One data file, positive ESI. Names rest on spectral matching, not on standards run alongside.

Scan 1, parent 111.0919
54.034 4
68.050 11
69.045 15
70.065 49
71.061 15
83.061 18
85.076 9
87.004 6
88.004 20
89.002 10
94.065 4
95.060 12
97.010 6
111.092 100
Composition C6H11N2+; not identified further. Eluted at 7.1 min.
Assigned peaks: 54.034 C3H4N+; 68.050 C4H6N+; 69.045 C3H5N2+; 70.065 C4H8N+; 71.061 C3H7N2+; 83.061 C4H7N2+; 85.076 C4H9N2+; 94.065 C6H8N+; 95.060 C5H7N2+; 111.092 C6H11N2+ precursor

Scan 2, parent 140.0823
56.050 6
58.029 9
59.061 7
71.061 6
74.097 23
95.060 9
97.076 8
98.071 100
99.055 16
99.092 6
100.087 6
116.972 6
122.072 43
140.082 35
Likely formula C6H9N3O ([M+H]+, ion C6H10N3O+). Eluted at 7.1 min.
Assigned peaks: 56.050 C3H6N+; 58.029 C2H4NO+; 59.061 C2H7N2+; 71.061 C3H7N2+; 95.060 C5H7N2+; 97.076 C5H9N2+; 98.071 C4H8N3+; 99.055 C4H7N2O+; 122.072 C6H8N3+; 140.082 C6H10N3O+ precursor

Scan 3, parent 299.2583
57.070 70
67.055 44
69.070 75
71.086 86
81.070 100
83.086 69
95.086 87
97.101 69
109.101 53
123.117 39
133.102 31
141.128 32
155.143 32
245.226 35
Composition C18H35O3+; not identified further. Eluted at 7.0 min.
Assigned peaks: 57.070 C4H9+; 67.055 C5H7+; 69.070 C5H9+; 71.086 C5H11+; 81.070 C6H9+; 83.086 C6H11+; 95.086 C7H11+; 97.101 C7H13+; 109.101 C8H13+; 123.117 C9H15+; 133.102 C10H13+; 141.128 C9H17O+; 155.143 C10H19O+; 245.226 C18H29+

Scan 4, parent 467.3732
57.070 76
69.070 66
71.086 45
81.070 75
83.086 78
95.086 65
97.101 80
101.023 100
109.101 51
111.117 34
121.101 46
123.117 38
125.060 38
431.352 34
Tentative composition C28H51O5+. Eluted at 7.1 min.
Assigned peaks: 57.070 C4H9+; 69.070 C5H9+; 71.086 C5H11+; 81.070 C6H9+; 83.086 C6H11+; 95.086 C7H11+; 97.101 C7H13+; 101.023 C4H5O3+; 109.101 C8H13+; 111.117 C8H15+; 121.101 C9H13+; 123.117 C9H15+; 125.060 C7H9O2+; 431.352 C28H47O3+

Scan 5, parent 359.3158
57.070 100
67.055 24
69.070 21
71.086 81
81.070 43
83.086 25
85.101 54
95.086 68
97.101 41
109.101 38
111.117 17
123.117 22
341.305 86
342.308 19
Lipid MG 18:0 (C21H42O4, [M+H]+), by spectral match. Eluted at 7.1 min.
Assigned peaks: 57.070 C4H9+; 67.055 C5H7+; 69.070 C5H9+; 71.086 C5H11+; 81.070 C6H9+; 83.086 C6H11+; 85.101 C6H13+; 95.086 C7H11+; 97.101 C7H13+; 109.101 C8H13+; 111.117 C8H15+; 123.117 C9H15+; 341.305 C21H41O3+

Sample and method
Sample origin: Homo sapiens
Acquired on: Q Exactive
Study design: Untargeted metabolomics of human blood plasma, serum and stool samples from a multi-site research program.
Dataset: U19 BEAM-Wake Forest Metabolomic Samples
